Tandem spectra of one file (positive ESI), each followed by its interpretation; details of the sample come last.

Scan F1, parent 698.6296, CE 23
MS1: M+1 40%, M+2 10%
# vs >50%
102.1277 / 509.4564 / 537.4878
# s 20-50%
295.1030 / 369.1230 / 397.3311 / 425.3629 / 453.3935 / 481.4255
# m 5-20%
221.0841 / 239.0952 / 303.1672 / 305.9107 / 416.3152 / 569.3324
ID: Ion formula C42H84NO6+; adduct and structure open. It comes off at 9.8 min.
Peaks:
397.3311 C24H45O4+
425.3629 C26H49O4+
453.3935 C28H53O4+
481.4255 C30H57O4+
509.4564 C32H61O4+
537.4878 C34H65O4+

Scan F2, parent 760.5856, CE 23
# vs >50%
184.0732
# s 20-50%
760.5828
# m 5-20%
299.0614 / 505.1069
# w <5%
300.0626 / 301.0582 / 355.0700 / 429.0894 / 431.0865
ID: C42H83NO8P+; most likely C42H82NO8P as [M+H]+. No structure assigned. It comes off at 9.8 min.
Peaks:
184.0732 C5H15NO4P+
760.5828 precursor

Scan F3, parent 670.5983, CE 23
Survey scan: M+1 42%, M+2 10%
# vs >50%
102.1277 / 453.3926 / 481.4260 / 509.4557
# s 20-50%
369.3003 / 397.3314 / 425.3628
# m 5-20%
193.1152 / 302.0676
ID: Ion formula C40H80NO6+; adduct and structure open. It comes off at 9.8 min.
Peaks:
369.3003 C22H41O4+
397.3314 C24H45O4+
425.3628 C26H49O4+
453.3926 C28H53O4+
481.4260 C30H57O4+
509.4557 C32H61O4+

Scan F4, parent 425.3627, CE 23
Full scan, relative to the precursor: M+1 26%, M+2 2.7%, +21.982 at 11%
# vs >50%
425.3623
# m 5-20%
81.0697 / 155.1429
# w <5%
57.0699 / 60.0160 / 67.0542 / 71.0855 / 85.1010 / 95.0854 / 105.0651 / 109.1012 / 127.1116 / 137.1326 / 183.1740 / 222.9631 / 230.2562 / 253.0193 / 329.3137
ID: Ion formula C26H49O4+; adduct and structure open. May be an in-source fragment. It comes off at 9.8 min.
Peaks:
57.0699 C4H9+
67.0542 C5H7+
71.0855 C5H11+
81.0697 C6H9+
85.1010 C6H13+
95.0854 C7H11+
109.1012 C8H13+
127.1116 C8H15O+
137.1326 C10H17+
155.1429 C10H19O+
183.1740 C12H23O+
425.3623 precursor

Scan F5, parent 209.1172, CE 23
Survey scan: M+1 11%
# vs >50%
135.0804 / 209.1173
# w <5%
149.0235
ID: Ion formula C12H17O3+; adduct and structure open. It comes off at 9.8 min.
Peaks:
135.0804 C9H11O+
209.1173 precursor

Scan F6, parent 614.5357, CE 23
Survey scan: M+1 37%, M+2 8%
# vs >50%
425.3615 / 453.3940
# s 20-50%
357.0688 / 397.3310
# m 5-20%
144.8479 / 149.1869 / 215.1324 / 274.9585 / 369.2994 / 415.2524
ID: C36H72NO6+; most likely C36H68O6 as [M+NH4]+. No structure assigned. It comes off at 9.8 min.
Peaks:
369.2994 C22H41O4+
397.3310 C24H45O4+
425.3615 C26H49O4+
453.3940 C28H53O4+

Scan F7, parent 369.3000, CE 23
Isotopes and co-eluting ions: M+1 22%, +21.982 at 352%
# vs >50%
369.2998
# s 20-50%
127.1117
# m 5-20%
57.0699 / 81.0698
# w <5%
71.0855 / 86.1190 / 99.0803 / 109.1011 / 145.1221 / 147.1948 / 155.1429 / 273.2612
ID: Ion formula C22H41O4+; adduct and structure open. It comes off at 9.8 min.
Peaks:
57.0699 C4H9+
71.0855 C5H11+
81.0698 C6H9+
99.0803 C6H11O+
109.1011 C8H13+
127.1117 C8H15O+
145.1221 C8H17O2+
155.1429 C10H19O+
369.2998 precursor

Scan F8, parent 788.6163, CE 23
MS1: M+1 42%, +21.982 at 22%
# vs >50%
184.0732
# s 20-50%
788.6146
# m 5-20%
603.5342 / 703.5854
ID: phosphatidylcholine; PC 36:1; C44H86NO8P; [M+H]+. It comes off at 9.9 min.
Peaks:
184.0732 C5H15NO4P+
603.5342 C39H71O4+
788.6146 precursor

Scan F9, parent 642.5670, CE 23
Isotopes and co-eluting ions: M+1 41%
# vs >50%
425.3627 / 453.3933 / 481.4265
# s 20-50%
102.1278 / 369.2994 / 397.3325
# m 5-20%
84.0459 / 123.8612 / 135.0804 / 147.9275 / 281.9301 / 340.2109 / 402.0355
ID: Ion formula C38H76NO6+; adduct and structure open. It comes off at 9.9 min.
Peaks:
135.0804 C9H11O+
369.2994 C22H41O4+
425.3627 C26H49O4+
453.3933 C28H53O4+

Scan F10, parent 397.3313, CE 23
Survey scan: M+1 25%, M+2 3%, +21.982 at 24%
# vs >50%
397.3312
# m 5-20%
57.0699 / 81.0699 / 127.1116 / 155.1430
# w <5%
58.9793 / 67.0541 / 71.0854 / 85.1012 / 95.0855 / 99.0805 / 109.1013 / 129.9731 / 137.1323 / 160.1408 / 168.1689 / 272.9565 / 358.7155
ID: Ion formula C24H45O4+; adduct and structure open. Class: Fatty Acyls. It comes off at 9.9 min.
Peaks:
57.0699 C4H9+
67.0541 C5H7+
71.0854 C5H11+
81.0699 C6H9+
85.1012 C6H13+
95.0855 C7H11+
99.0805 C6H11O+
109.1013 C8H13+
127.1116 C8H15O+
137.1323 C10H17+
155.1430 C10H19O+
397.3312 precursor

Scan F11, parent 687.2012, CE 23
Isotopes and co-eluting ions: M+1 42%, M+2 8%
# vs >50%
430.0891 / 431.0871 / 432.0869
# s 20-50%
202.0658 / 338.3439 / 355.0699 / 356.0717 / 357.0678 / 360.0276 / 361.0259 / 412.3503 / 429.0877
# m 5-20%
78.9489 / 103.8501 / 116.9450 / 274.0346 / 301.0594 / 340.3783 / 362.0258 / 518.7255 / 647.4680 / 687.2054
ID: Unassigned. It comes off at 9.9 min.

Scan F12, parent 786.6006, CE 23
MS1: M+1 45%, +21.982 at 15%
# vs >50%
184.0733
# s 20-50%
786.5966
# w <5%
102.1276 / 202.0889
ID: phosphatidylcholine; PC 36:2; C44H84NO8P; [M+H]+. Only the total of carbons and double bonds is known. It comes off at 10.0 min.
Peaks:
184.0733 C5H15NO4P+
786.5966 precursor

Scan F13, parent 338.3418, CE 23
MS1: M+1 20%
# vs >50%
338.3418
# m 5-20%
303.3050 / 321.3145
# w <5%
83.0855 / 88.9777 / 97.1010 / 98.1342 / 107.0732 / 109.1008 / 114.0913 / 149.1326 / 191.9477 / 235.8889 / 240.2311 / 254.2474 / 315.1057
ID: Ion formula C22H44NO+; adduct and structure open. It comes off at 10.0 min.
Peaks:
83.0855 C6H11+
97.1010 C7H13+
109.1008 C8H13+
114.0913 C6H12NO+
149.1326 C11H17+
240.2311 C15H30NO+
254.2474 C16H32NO+
303.3050 C22H39+
321.3145 C22H41O+
338.3418 precursor

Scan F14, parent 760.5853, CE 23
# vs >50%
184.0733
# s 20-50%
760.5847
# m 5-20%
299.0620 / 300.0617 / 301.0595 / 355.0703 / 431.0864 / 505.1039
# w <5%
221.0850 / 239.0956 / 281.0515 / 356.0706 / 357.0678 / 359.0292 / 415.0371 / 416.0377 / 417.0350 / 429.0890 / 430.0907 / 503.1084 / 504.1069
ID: C42H83NO8P+; most likely C42H82NO8P as [M+H]+. No structure assigned. Class: Glycerophospholipids. It comes off at 10.0 min.
Peaks:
184.0733 C5H15NO4P+
760.5847 precursor

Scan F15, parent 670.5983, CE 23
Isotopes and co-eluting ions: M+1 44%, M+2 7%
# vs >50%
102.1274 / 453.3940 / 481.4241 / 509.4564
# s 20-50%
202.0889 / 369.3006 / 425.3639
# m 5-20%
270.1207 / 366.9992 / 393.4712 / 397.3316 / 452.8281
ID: Ion formula C40H80NO6+; adduct and structure open. It comes off at 10.0 min.
Peaks:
369.3006 C22H41O4+
397.3316 C24H45O4+
453.3940 C28H53O4+
481.4241 C30H57O4+
509.4564 C32H61O4+

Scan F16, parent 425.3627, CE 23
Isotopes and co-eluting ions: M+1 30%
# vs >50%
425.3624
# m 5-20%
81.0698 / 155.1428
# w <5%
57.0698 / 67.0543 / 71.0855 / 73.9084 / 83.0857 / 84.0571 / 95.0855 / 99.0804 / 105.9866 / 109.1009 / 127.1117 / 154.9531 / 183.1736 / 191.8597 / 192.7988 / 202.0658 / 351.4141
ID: Ion formula C26H49O4+; adduct and structure open. May be an in-source fragment. It comes off at 10.0 min.
Peaks:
57.0698 C4H9+
67.0543 C5H7+
71.0855 C5H11+
81.0698 C6H9+
83.0857 C6H11+
95.0855 C7H11+
99.0804 C6H11O+
109.1009 C8H13+
127.1117 C8H15O+
155.1428 C10H19O+
183.1736 C12H23O+
425.3624 precursor

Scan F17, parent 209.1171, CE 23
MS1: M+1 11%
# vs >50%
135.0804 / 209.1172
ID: Ion formula C12H17O3+; adduct and structure open. It comes off at 10.0 min.
Peaks:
135.0804 C9H11O+
209.1172 precursor

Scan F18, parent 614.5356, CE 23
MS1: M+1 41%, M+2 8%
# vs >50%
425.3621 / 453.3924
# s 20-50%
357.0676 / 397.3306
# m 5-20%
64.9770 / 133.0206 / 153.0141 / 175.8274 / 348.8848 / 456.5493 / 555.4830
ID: C36H72NO6+; most likely C36H68O6 as [M+NH4]+. No structure assigned. It comes off at 10.0 min.
Peaks:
397.3306 C24H45O4+
425.3621 C26H49O4+
453.3924 C28H53O4+

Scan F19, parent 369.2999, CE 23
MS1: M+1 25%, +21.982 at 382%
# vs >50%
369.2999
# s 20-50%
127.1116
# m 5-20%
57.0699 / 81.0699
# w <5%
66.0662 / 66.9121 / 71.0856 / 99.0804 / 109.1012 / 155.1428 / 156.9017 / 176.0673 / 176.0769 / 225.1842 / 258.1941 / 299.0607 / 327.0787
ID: Ion formula C22H41O4+; adduct and structure open. May be an in-source fragment. It comes off at 10.0 min.
Peaks:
57.0699 C4H9+
71.0856 C5H11+
81.0699 C6H9+
99.0804 C6H11O+
109.1012 C8H13+
127.1116 C8H15O+
155.1428 C10H19O+
225.1842 C14H25O2+
369.2999 precursor

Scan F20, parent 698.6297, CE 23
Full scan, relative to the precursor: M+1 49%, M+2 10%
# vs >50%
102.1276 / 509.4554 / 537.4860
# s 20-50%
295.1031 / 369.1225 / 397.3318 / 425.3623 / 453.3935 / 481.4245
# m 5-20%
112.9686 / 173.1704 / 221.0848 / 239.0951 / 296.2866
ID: Ion formula C42H84NO6+; adduct and structure open. It comes off at 10.0 min.
Peaks:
397.3318 C24H45O4+
425.3623 C26H49O4+
453.3935 C28H53O4+
481.4245 C30H57O4+
509.4554 C32H61O4+
537.4860 C34H65O4+

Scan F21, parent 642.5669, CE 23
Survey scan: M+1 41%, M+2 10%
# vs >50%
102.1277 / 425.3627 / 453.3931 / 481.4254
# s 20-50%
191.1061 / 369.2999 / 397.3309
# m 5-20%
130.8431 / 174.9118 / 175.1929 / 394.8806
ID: Ion formula C38H76NO6+; adduct and structure open. Class: Glycerolipids. It comes off at 10.1 min.
Peaks:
191.1061 C12H15O2+
369.2999 C22H41O4+
397.3309 C24H45O4+
425.3627 C26H49O4+
453.3931 C28H53O4+
481.4254 C30H57O4+

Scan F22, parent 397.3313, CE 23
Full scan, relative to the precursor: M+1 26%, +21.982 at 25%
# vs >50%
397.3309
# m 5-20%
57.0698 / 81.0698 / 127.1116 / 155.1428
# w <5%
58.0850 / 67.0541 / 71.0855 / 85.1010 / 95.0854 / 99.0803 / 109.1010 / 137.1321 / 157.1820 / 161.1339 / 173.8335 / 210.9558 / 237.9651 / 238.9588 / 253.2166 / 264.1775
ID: Ion formula C24H45O4+; adduct and structure open. Class: Fatty Acyls. It comes off at 10.1 min.
Peaks:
57.0698 C4H9+
67.0541 C5H7+
71.0855 C5H11+
81.0698 C6H9+
85.1010 C6H13+
95.0854 C7H11+
99.0803 C6H11O+
109.1010 C8H13+
127.1116 C8H15O+
137.1321 C10H17+
155.1428 C10H19O+
253.2166 C16H29O2+
397.3309 precursor

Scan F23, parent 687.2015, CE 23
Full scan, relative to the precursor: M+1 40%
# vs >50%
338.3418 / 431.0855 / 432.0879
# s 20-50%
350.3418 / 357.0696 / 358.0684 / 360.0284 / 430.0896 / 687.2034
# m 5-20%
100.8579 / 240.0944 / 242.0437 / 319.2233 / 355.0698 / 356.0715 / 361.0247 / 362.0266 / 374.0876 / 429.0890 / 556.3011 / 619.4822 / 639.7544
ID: Unknown. It comes off at 10.1 min.

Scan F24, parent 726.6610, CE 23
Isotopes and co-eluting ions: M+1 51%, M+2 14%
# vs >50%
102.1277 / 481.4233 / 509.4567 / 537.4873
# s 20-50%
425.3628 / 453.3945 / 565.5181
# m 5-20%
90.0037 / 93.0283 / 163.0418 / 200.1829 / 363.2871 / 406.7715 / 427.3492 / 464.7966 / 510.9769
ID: Ion formula C44H88NO6+; adduct and structure open. It comes off at 10.1 min.
Peaks:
425.3628 C26H49O4+
453.3945 C28H53O4+
509.4567 C32H61O4+
537.4873 C34H65O4+
565.5181 C36H69O4+

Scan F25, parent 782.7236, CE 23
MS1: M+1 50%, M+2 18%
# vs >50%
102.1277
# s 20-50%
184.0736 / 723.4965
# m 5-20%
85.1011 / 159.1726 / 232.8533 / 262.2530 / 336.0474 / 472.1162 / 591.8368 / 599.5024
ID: Ion formula C48H96NO6+; adduct and structure open. It comes off at 10.1 min.
Peaks:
85.1011 C6H13+
184.0736 C9H12O4+•
262.2530 C18H32N+

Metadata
Source: Homo sapiens
MS platform: Thermo Orbitrap Exploris 240
Study design: Human fibroblasts were infected with HCMV or mock-infected and fed a deuterium-labeled LPC(17:0) tracer or ethanol vehicle. Lipids were extracted at 24, 48 and 72 hours post infection to measure PC synthesis via the Lands cycle.
Treatment: HCMV infection (TB40/E-GFP)
Material: cultured fibroblast cells
Strain: HFF-hTERT fibroblasts
Time: 24 hours post infection
Run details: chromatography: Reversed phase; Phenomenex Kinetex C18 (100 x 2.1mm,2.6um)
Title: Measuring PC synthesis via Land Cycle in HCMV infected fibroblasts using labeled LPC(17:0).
